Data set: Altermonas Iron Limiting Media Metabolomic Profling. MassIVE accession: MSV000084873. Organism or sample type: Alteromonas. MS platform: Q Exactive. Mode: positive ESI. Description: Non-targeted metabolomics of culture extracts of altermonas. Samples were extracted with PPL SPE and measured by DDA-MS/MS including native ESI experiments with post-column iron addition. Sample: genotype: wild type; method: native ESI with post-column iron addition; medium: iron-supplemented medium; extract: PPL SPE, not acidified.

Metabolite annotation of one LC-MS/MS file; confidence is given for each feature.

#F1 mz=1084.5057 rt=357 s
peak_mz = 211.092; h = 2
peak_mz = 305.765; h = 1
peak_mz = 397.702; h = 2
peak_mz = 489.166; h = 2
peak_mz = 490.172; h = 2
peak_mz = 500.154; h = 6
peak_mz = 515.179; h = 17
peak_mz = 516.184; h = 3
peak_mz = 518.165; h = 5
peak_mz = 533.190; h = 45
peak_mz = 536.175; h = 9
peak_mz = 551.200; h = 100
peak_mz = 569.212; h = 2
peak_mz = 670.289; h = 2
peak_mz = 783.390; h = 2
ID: No annotation.

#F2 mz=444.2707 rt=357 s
peak_mz = 86.097; h = 10; label = C5H12N+
peak_mz = 126.092; h = 7; label = C7H12NO+
peak_mz = 158.081; h = 8; label = C7H12NO3+
peak_mz = 158.118; h = 9; label = C8H16NO2+
peak_mz = 169.134; h = 7; label = C9H17N2O+
peak_mz = 172.097; h = 8; label = C8H14NO3+
peak_mz = 177.089; h = 7
peak_mz = 181.134; h = 9; label = C10H17N2O+
peak_mz = 195.149; h = 15; label = C11H19N2O+
peak_mz = 227.139; h = 16; label = C11H19N2O3+
peak_mz = 239.176; h = 19; label = C13H23N2O2+
peak_mz = 241.155; h = 29; label = C12H21N2O3+
peak_mz = 251.139; h = 6; label = C13H19N2O3+ (C8H19NO4 lost)
peak_mz = 269.150; h = 7; label = C13H21N2O4+ (C8H17NO3 lost)
peak_mz = 285.181; h = 100; label = C14H25N2O4+ (C7H13NO3 lost)
peak_mz = 299.197; h = 20; label = C15H27N2O4+ (C6H11NO3 lost)
peak_mz = 386.229; h = 14; label = C18H32N3O6+ (C3H6O lost)
peak_mz = 444.272; h = 12; label = C21H38N3O7+ (precursor)
ID: Ion C21H38N3O7+, likely [M+H]+ of C21H37N3O7; structure open. Class: Carboxylic acids and derivatives. (p = 0.83)

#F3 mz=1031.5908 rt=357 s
peak_mz = 126.022; h = 16; label = C2H8NO3S+
peak_mz = 159.117; h = 3
peak_mz = 185.133; h = 2
peak_mz = 199.148; h = 4
peak_mz = 208.064; h = 7; label = C7H14NO4S+
peak_mz = 209.133; h = 9
peak_mz = 211.149; h = 2
peak_mz = 213.164; h = 4; label = C16H21+
peak_mz = 225.164; h = 2
peak_mz = 227.143; h = 9; label = C16H19O+
peak_mz = 227.179; h = 4; label = C17H23+
peak_mz = 241.195; h = 2
peak_mz = 319.242; h = 18
peak_mz = 337.253; h = 39
peak_mz = 462.268; h = 100; label = C26H40NO4S+
peak_mz = 480.278; h = 25; label = C26H42NO5S+
peak_mz = 498.289; h = 10; label = C26H44NO6S+
peak_mz = 516.299; h = 2
ID: The ion is C52H91N2O14S2+. Class: Steroids and steroid derivatives. (p = 1.00).
Chance of each structure for C26H45NO7S [2M+H]+: 30% Taurocholic acid, CC(CCC(=O)NCCS(=O)(=O)O)C1CCC2C3C(O)CC4CC(O)CCC4(C)C3CC(O)C12C; 70% something else

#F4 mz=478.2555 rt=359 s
peak_mz = 86.097; h = 14; label = C5H12N+
peak_mz = 91.055; h = 11; label = C7H7+
peak_mz = 112.112; h = 9; label = C7H14N+
peak_mz = 144.102; h = 10; label = C7H14NO2+
peak_mz = 158.118; h = 15; label = C8H16NO2+
peak_mz = 169.134; h = 12; label = C9H17N2O+
peak_mz = 174.092; h = 28; label = C11H12NO+
peak_mz = 229.134; h = 16; label = C14H17N2O+
peak_mz = 239.175; h = 18; label = C13H23N2O2+
peak_mz = 243.150; h = 12; label = C15H19N2O+
peak_mz = 273.160; h = 17; label = C16H21N2O2+
peak_mz = 275.139; h = 18; label = C15H19N2O3+
peak_mz = 285.181; h = 93; label = C14H25N2O4+ (C10H11NO3 lost)
peak_mz = 287.176; h = 16; label = C17H23N2O2+ (C7H13NO5 lost)
peak_mz = 289.154; h = 14; label = C16H21N2O3+ (C8H15NO4 lost)
peak_mz = 319.165; h = 100; label = C17H23N2O4+ (C7H13NO3 lost)
peak_mz = 333.181; h = 79; label = C18H25N2O4+ (C6H11NO3 lost)
peak_mz = 478.255; h = 22; label = C24H36N3O7+ (precursor)
ID: Ion C24H36N3O7+, likely [M+H]+ of C24H35N3O7; structure open. Class: Carboxylic acids and derivatives. (p = 0.92)

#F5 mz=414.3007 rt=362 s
peak_mz = 76.040; h = 24; label = C2H6NO2+
peak_mz = 81.071; h = 9; label = C6H9+
peak_mz = 107.086; h = 12; label = C8H11+
peak_mz = 121.102; h = 10; label = C9H13+
peak_mz = 133.101; h = 9; label = C10H13+
peak_mz = 135.117; h = 15; label = C10H15+
peak_mz = 147.117; h = 13; label = C11H15+
peak_mz = 149.133; h = 10; label = C11H17+
peak_mz = 158.081; h = 14; label = C7H12NO3+
peak_mz = 159.117; h = 10; label = C12H15+
peak_mz = 161.133; h = 13; label = C12H17+
peak_mz = 201.164; h = 13; label = C15H21+
peak_mz = 211.148; h = 13; label = C16H19+
peak_mz = 215.180; h = 22; label = C16H23+ (C10H17NO3 lost)
peak_mz = 229.159; h = 11; label = C16H21O+ (C10H19NO2 lost)
peak_mz = 321.258; h = 31; label = C24H33+ (C2H7NO3 lost)
peak_mz = 339.268; h = 48; label = C24H35O+ (C2H5NO2 lost)
peak_mz = 414.301; h = 100; label = C26H40NO3+ (precursor)
ID: The ion is C26H40NO3+. Class: Steroids and steroid derivatives. (p = 1.00)

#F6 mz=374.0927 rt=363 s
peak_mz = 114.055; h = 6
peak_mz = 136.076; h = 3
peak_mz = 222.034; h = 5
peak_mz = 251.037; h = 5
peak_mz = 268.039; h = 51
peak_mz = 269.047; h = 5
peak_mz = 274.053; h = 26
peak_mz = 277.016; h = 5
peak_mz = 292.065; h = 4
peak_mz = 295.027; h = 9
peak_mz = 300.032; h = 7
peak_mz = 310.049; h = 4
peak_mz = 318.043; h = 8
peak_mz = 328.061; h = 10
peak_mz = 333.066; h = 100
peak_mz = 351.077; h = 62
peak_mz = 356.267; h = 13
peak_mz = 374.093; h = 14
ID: Not annotated.

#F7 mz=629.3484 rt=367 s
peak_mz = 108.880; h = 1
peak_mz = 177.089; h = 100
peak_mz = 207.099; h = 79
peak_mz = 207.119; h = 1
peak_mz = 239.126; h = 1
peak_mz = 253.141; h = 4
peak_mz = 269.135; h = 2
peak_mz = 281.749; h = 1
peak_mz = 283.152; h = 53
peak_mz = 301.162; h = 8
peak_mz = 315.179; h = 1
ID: Unassigned.

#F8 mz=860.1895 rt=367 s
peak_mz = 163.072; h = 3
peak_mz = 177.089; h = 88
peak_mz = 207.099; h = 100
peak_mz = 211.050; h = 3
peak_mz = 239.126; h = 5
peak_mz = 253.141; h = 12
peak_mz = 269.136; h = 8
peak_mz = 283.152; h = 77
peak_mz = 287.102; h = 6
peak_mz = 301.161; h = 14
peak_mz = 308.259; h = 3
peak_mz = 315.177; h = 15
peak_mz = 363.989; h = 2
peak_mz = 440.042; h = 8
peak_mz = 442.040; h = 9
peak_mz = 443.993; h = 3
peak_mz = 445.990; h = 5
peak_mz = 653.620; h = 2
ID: Unknown.

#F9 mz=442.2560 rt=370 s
peak_mz = 86.097; h = 40; label = C5H12N+
peak_mz = 126.091; h = 22; label = C7H12NO+
peak_mz = 140.107; h = 55; label = C8H14NO+
peak_mz = 143.082; h = 71; label = C6H11N2O2+
peak_mz = 157.097; h = 40; label = C7H13N2O2+
peak_mz = 184.097; h = 21; label = C9H14NO3+
peak_mz = 193.134; h = 24; label = C11H17N2O+
peak_mz = 211.144; h = 76; label = C11H19N2O2+
peak_mz = 225.160; h = 43; label = C12H21N2O2+
peak_mz = 237.160; h = 21; label = C13H21N2O2+
peak_mz = 239.139; h = 14; label = C12H19N2O3+
peak_mz = 257.150; h = 54; label = C12H21N2O4+ (C9H15NO3 lost)
peak_mz = 265.155; h = 19; label = C14H21N2O3+ (C7H15NO4 lost)
peak_mz = 267.134; h = 28; label = C13H19N2O4+ (C8H17NO3 lost)
peak_mz = 271.165; h = 34; label = C13H23N2O4+ (C8H13NO3 lost)
peak_mz = 283.182; h = 22
peak_mz = 352.223; h = 43; label = C18H30N3O4+ (C3H6O3 lost)
peak_mz = 398.229; h = 100; label = C19H32N3O6+ (C2H4O lost)
ID: The ion is C21H36N3O7+. (p = 0.93)

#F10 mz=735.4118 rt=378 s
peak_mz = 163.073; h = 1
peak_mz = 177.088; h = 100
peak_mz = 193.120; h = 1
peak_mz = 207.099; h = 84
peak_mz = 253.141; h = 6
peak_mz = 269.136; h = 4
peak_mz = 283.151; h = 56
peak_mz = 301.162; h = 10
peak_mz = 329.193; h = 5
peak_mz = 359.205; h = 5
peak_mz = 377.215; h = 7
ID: Unknown.

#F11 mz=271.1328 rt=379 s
peak_mz = 81.034; h = 1; label = C5H5O+ (C12H14O2 lost)
peak_mz = 81.071; h = 2; label = C6H9+ (C11H10O3 lost)
peak_mz = 85.065; h = 8; label = C5H9O+ (C12H10O2 lost)
peak_mz = 91.055; h = 4; label = C7H7+ (C10H12O3 lost)
peak_mz = 95.086; h = 2; label = C7H11+ (C10H8O3 lost)
peak_mz = 109.102; h = 2; label = C8H13+ (C9H6O3 lost)
peak_mz = 112.076; h = 3
peak_mz = 117.070; h = 2; label = C9H9+ (C8H10O3 lost)
peak_mz = 127.076; h = 21; label = C7H11O2+ (C10H8O lost)
peak_mz = 140.071; h = 2
peak_mz = 145.065; h = 7; label = C10H9O+ (C7H10O2 lost)
peak_mz = 171.044; h = 14; label = C11H7O2+ (C6H12O lost)
peak_mz = 187.075; h = 2; label = C12H11O2+ (C5H8O lost)
peak_mz = 189.055; h = 1; label = C11H9O3+ (C6H10 lost)
peak_mz = 193.086; h = 3; label = C11H13O3+ (C6H6 lost)
peak_mz = 215.143; h = 1; label = C15H19O+ (C2O2 lost)
peak_mz = 217.196; h = 1
peak_mz = 271.133; h = 100; label = C17H19O3+ (precursor)
ID: Ion C17H19O3+, likely [M+H]+ of C17H18O3; structure open. Class: Pyrans. (p = 0.94)

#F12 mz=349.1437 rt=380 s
peak_mz = 79.055; h = 2
peak_mz = 91.055; h = 5; label = C7H7+
peak_mz = 95.050; h = 2
peak_mz = 105.034; h = 30; label = C7H5O+
peak_mz = 105.070; h = 100; label = C8H9+
peak_mz = 134.097; h = 2
peak_mz = 155.086; h = 9; label = C12H11+ (C10H10O4 lost)
peak_mz = 157.065; h = 3
peak_mz = 183.081; h = 7; label = C13H11O+ (C9H10O3 lost)
peak_mz = 190.159; h = 31
peak_mz = 199.076; h = 2
peak_mz = 211.076; h = 9; label = C14H11O2+ (C8H10O2 lost)
peak_mz = 257.133; h = 2
peak_mz = 267.116; h = 2
peak_mz = 285.128; h = 11; label = C21H17O+ (CH2O2 + H2O lost)
peak_mz = 303.138; h = 6; label = C21H19O2+ (CH2O2 lost)
peak_mz = 331.137; h = 2
peak_mz = 349.145; h = 2; label = C22H21O4+ (precursor)
ID: The ion is C22H21O4+. (p = 0.99)

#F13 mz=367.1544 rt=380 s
peak_mz = 91.055; h = 6; label = C7H7+
peak_mz = 105.034; h = 31; label = C7H5O+
peak_mz = 105.070; h = 100; label = C8H9+
peak_mz = 117.070; h = 2
peak_mz = 155.086; h = 9; label = C12H11+
peak_mz = 157.065; h = 3
peak_mz = 174.128; h = 13
peak_mz = 177.088; h = 2
peak_mz = 181.101; h = 3
peak_mz = 183.081; h = 8; label = C13H11O+ (C9H12O4 lost)
peak_mz = 199.076; h = 3
peak_mz = 201.090; h = 3
peak_mz = 211.076; h = 13; label = C14H11O2+ (C8H12O3 lost)
peak_mz = 257.133; h = 2
peak_mz = 285.128; h = 11; label = C21H17O+ (CH6O4 lost)
peak_mz = 287.143; h = 4
peak_mz = 303.138; h = 9; label = C21H19O2+ (CH2O2 + H2O lost)
peak_mz = 349.144; h = 4
ID: Ion formula probably C22H23O5+. (p = 0.56)

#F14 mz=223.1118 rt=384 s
peak_mz = 84.081; h = 2
peak_mz = 91.055; h = 2
peak_mz = 105.034; h = 18; label = C7H5O+ (C9H10 lost)
peak_mz = 117.070; h = 14; label = C9H9+ (C7H6O lost)
peak_mz = 139.924; h = 9
peak_mz = 140.928; h = 3
peak_mz = 140.962; h = 2
peak_mz = 145.065; h = 100; label = C10H9O+ (C6H6 lost)
peak_mz = 149.023; h = 6
peak_mz = 155.061; h = 2
peak_mz = 157.935; h = 4
peak_mz = 167.070; h = 3
peak_mz = 167.107; h = 3
peak_mz = 181.098; h = 3
peak_mz = 182.118; h = 5
peak_mz = 195.113; h = 4
peak_mz = 205.101; h = 18; label = C16H13+ (H2O lost)
peak_mz = 223.112; h = 47; label = C16H15O+ (precursor)
ID: The ion is C16H15O+. (p = 1.00)

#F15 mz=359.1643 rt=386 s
peak_mz = 91.055; h = 16; label = C7H7+
peak_mz = 105.034; h = 10; label = C7H5O+
peak_mz = 105.070; h = 89; label = C8H9+
peak_mz = 121.065; h = 8; label = C8H9O+
peak_mz = 217.101; h = 42; label = C17H13+ (C7H10O3 lost)
peak_mz = 218.073; h = 7
peak_mz = 219.081; h = 10; label = C16H11O+ (C8H12O2 lost)
peak_mz = 219.117; h = 18; label = C17H15+ (C7H8O3 lost)
peak_mz = 221.096; h = 7; label = C16H13O+ (C8H10O2 lost)
peak_mz = 232.088; h = 9
peak_mz = 245.096; h = 50; label = C18H13O+ (C6H10O2 lost)
peak_mz = 255.117; h = 11; label = C20H15+ (C4H8O3 lost)
peak_mz = 280.125; h = 8
peak_mz = 281.133; h = 16; label = C22H17+ (C2H6O3 lost)
peak_mz = 295.148; h = 67; label = C23H19+ (CH2O2 + H2O lost)
peak_mz = 305.133; h = 21; label = C24H17+ (3 H2O lost)
peak_mz = 323.143; h = 100; label = C24H19O+ (2 H2O lost)
peak_mz = 341.153; h = 12; label = C24H21O2+ (H2O lost)
ID: The ion is C24H23O3+. (p = 0.98)

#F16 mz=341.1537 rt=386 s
peak_mz = 91.055; h = 20; label = C7H7+
peak_mz = 105.034; h = 33; label = C7H5O+
peak_mz = 105.070; h = 100; label = C8H9+
peak_mz = 121.065; h = 12; label = C8H9O+
peak_mz = 193.102; h = 9; label = C15H13+ (C9H8O2 lost)
peak_mz = 204.094; h = 9
peak_mz = 217.102; h = 44; label = C17H13+ (C7H8O2 lost)
peak_mz = 218.073; h = 11; label = C16H10O+•
peak_mz = 219.081; h = 13; label = C16H11O+ (C8H10O lost)
peak_mz = 219.117; h = 22; label = C17H15+ (C7H6O2 lost)
peak_mz = 221.096; h = 23; label = C16H13O+ (C8H8O lost)
peak_mz = 224.137; h = 8
peak_mz = 232.088; h = 11; label = C17H12O+•
peak_mz = 245.096; h = 55; label = C18H13O+ (C6H8O lost)
peak_mz = 281.131; h = 16
peak_mz = 295.149; h = 38; label = C23H19+ (CH2O2 lost)
peak_mz = 305.133; h = 16; label = C24H17+ (2 H2O lost)
peak_mz = 323.143; h = 80; label = C24H19O+ (H2O lost)
ID: The ion is C24H21O2+. (p = 0.99)

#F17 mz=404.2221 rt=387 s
peak_mz = 91.055; h = 9; label = C7H7+
peak_mz = 105.034; h = 8; label = C7H5O+
peak_mz = 105.070; h = 56; label = C8H9+
peak_mz = 121.065; h = 7; label = C8H9O+
peak_mz = 193.102; h = 6; label = C15H13+
peak_mz = 217.101; h = 26; label = C17H13+ (C9H17NO3 lost)
peak_mz = 218.073; h = 5
peak_mz = 219.081; h = 7; label = C16H11O+ (C10H19NO2 lost)
peak_mz = 219.117; h = 13; label = C17H15+ (C9H15NO3 lost)
peak_mz = 221.096; h = 7; label = C16H13O+ (C10H17NO2 lost)
peak_mz = 245.096; h = 30; label = C18H13O+ (C8H17NO2 lost)
peak_mz = 255.117; h = 11; label = C20H15+ (C6H15NO3 lost)
peak_mz = 281.132; h = 13
peak_mz = 295.148; h = 77; label = C23H19+ (C3H11NO3 lost)
peak_mz = 305.132; h = 13; label = C24H17+ (C2H13NO3 lost)
peak_mz = 323.143; h = 100; label = C24H19O+ (C2H11NO2 lost)
peak_mz = 341.154; h = 33; label = C24H21O2+ (C2H9NO lost)
peak_mz = 359.165; h = 5; label = C24H23O3+ (C2H7N lost)
ID: Ion C26H30NO3+, likely [M+NH4]+ of C26H26O3; structure open. (p = 0.93)

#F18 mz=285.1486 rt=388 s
peak_mz = 81.034; h = 1; label = C5H5O+
peak_mz = 81.071; h = 1; label = C6H9+
peak_mz = 91.055; h = 3; label = C7H7+ (C11H14O3 lost)
peak_mz = 95.086; h = 1; label = C7H11+ (C11H10O3 lost)
peak_mz = 99.045; h = 1
peak_mz = 99.081; h = 7; label = C6H11O+ (C12H10O2 lost)
peak_mz = 115.055; h = 1
peak_mz = 117.070; h = 3; label = C9H9+ (C9H12O3 lost)
peak_mz = 141.070; h = 1
peak_mz = 141.091; h = 24; label = C8H13O2+ (C10H8O lost)
peak_mz = 143.049; h = 1
peak_mz = 145.065; h = 7; label = C10H9O+ (C8H12O2 lost)
peak_mz = 171.044; h = 16; label = C11H7O2+ (C7H14O lost)
peak_mz = 187.076; h = 2; label = C12H11O2+ (C6H10O lost)
peak_mz = 189.055; h = 1; label = C11H9O3+ (C7H12 lost)
peak_mz = 207.102; h = 4; label = C12H15O3+ (C6H6 lost)
peak_mz = 229.159; h = 1; label = C16H21O+ (C2O2 lost)
peak_mz = 285.149; h = 100; label = C18H21O3+ (precursor)
ID: The ion is C18H21O3+. Class: Pyrans. (p = 1.00)

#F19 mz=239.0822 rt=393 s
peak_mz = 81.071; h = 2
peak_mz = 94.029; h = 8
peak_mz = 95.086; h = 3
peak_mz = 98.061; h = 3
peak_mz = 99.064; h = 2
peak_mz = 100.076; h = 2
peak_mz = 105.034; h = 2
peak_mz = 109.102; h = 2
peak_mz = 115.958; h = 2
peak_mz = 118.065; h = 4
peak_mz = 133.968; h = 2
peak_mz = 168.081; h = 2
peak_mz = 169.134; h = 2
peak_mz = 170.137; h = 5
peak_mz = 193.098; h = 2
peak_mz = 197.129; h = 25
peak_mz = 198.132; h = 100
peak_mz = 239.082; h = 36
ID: Not annotated.

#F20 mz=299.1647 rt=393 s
peak_mz = 80.949; h = 3
peak_mz = 81.071; h = 2; label = C6H9+
peak_mz = 83.086; h = 2; label = C6H11+
peak_mz = 85.102; h = 5; label = C6H13+
peak_mz = 91.055; h = 3; label = C7H7+
peak_mz = 95.086; h = 18; label = C7H11+
peak_mz = 97.102; h = 2; label = C7H13+
peak_mz = 105.070; h = 2; label = C8H9+ (C11H14O3 lost)
peak_mz = 109.102; h = 3; label = C8H13+ (C11H10O3 lost)
peak_mz = 113.096; h = 3; label = C7H13O+ (C12H10O2 lost)
peak_mz = 117.070; h = 3; label = C9H9+ (C10H14O3 lost)
peak_mz = 145.065; h = 6; label = C10H9O+ (C9H14O2 lost)
peak_mz = 155.107; h = 13; label = C9H15O2+ (C10H8O lost)
peak_mz = 171.044; h = 14; label = C11H7O2+ (C8H16O lost)
peak_mz = 187.075; h = 2; label = C12H11O2+ (C7H12O lost)
peak_mz = 221.117; h = 4; label = C13H17O3+ (C6H6 lost)
peak_mz = 281.131; h = 2
peak_mz = 299.164; h = 100; label = C19H23O3+ (precursor)
ID: The ion is C19H23O3+. (p = 0.98)

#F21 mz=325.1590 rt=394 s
peak_mz = 79.055; h = 7; label = C6H7+
peak_mz = 91.055; h = 13; label = C7H7+
peak_mz = 105.034; h = 11; label = C7H5O+
peak_mz = 105.070; h = 41; label = C8H9+
peak_mz = 107.050; h = 10; label = C7H7O+
peak_mz = 167.086; h = 7; label = C13H11+ (C11H10O lost)
peak_mz = 179.086; h = 8; label = C14H11+ (C10H10O lost)
peak_mz = 204.094; h = 5
peak_mz = 207.081; h = 100; label = C15H11O+ (C9H10 lost)
peak_mz = 219.117; h = 13; label = C17H15+ (C7H6O lost)
peak_mz = 229.101; h = 13; label = C18H13+ (C6H8O lost)
peak_mz = 234.116; h = 5
peak_mz = 245.118; h = 6
peak_mz = 264.126; h = 7
peak_mz = 275.128; h = 11
peak_mz = 287.129; h = 6
peak_mz = 292.124; h = 5
peak_mz = 307.148; h = 11; label = C24H19+ (H2O lost)
ID: The ion is C24H21O+. (p = 0.96)

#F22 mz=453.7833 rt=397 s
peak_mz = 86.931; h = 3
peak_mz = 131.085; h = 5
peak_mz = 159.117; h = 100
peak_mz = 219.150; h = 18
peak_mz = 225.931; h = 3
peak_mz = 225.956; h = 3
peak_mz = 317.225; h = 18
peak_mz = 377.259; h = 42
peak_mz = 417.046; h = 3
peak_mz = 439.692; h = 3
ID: Not annotated.

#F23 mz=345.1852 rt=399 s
peak_mz = 91.055; h = 21; label = C7H7+
peak_mz = 105.034; h = 19; label = C7H5O+
peak_mz = 105.070; h = 17; label = C8H9+
peak_mz = 107.050; h = 9; label = C7H7O+
peak_mz = 117.070; h = 8; label = C9H9+
peak_mz = 129.070; h = 13; label = C10H9+
peak_mz = 131.086; h = 100; label = C10H11+
peak_mz = 133.065; h = 13; label = C9H9O+
peak_mz = 145.065; h = 12; label = C10H9O+
peak_mz = 147.081; h = 10; label = C10H11O+ (C14H14O lost)
peak_mz = 193.101; h = 6; label = C15H13+ (C9H12O2 lost)
peak_mz = 208.883; h = 4
peak_mz = 209.096; h = 9; label = C15H13O+ (C9H12O lost)
peak_mz = 223.112; h = 20; label = C16H15O+ (C8H10O lost)
peak_mz = 226.894; h = 4
peak_mz = 233.133; h = 14; label = C18H17+ (C6H8O2 lost)
peak_mz = 251.143; h = 14; label = C18H19O+ (C6H6O lost)
peak_mz = 280.868; h = 5
ID: Ion formula probably C24H25O2+. (p = 0.84)

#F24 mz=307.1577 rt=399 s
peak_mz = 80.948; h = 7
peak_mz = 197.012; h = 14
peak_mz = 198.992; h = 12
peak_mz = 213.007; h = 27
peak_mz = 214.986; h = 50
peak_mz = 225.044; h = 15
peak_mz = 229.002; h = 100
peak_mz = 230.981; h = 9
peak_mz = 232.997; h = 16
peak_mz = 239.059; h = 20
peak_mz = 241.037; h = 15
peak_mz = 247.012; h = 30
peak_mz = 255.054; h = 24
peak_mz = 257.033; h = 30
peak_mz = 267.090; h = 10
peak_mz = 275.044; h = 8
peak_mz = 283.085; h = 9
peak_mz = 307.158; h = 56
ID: No annotation.

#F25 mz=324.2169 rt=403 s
peak_mz = 81.071; h = 12; label = C6H9+
peak_mz = 83.086; h = 12; label = C6H11+
peak_mz = 93.070; h = 10; label = C7H9+
peak_mz = 95.086; h = 15; label = C7H11+
peak_mz = 97.102; h = 12; label = C7H13+
peak_mz = 109.102; h = 11; label = C8H13+
peak_mz = 121.102; h = 15; label = C9H13+
peak_mz = 123.117; h = 10; label = C9H15+
peak_mz = 135.117; h = 11; label = C10H15+ (C8H15NO4 lost)
peak_mz = 149.023; h = 100; label = C8H5O3+ (C10H25NO lost)
peak_mz = 205.086; h = 10
peak_mz = 238.875; h = 9
peak_mz = 243.868; h = 14
peak_mz = 247.243; h = 19
peak_mz = 252.873; h = 30
peak_mz = 265.252; h = 20
peak_mz = 280.868; h = 28
peak_mz = 283.224; h = 16
ID: The ion is C18H30NO4+. (p = 0.91)

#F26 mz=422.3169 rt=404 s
peak_mz = 117.070; h = 2
peak_mz = 131.086; h = 3
peak_mz = 159.117; h = 100; label = C12H15+
peak_mz = 219.149; h = 20; label = C13H19N2O+
peak_mz = 377.259; h = 30; label = C25H33N2O+ (C2H7N lost)
ID: The ion is C27H40N3O+. (p = 1.00)

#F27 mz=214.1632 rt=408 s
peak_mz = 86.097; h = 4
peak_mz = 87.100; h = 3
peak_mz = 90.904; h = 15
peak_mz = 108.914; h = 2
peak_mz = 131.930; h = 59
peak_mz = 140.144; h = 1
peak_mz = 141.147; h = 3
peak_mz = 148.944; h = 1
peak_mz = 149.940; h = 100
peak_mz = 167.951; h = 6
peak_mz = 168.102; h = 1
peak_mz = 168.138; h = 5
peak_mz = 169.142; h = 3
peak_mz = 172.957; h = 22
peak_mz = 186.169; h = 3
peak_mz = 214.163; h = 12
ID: Not annotated.

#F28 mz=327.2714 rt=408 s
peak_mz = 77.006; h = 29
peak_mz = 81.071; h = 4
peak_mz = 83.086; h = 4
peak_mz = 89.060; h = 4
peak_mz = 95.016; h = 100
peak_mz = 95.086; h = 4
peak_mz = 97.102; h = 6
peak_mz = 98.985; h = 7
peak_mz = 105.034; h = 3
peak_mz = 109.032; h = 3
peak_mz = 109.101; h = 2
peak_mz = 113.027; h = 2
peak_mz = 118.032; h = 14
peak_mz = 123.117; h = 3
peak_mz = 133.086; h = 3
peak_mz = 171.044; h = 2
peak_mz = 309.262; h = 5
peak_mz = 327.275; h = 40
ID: Not annotated.

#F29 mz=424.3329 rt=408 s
peak_mz = 80.948; h = 5
peak_mz = 123.082; h = 2
peak_mz = 132.061; h = 2
peak_mz = 159.117; h = 100; label = C12H15+
peak_mz = 161.133; h = 88; label = C12H17+
peak_mz = 219.150; h = 23; label = C13H19N2O+
peak_mz = 221.166; h = 14; label = C13H21N2O+
peak_mz = 379.275; h = 59; label = C25H35N2O+ (C2H7N lost)
ID: The ion is C27H42N3O+. (p = 0.98)
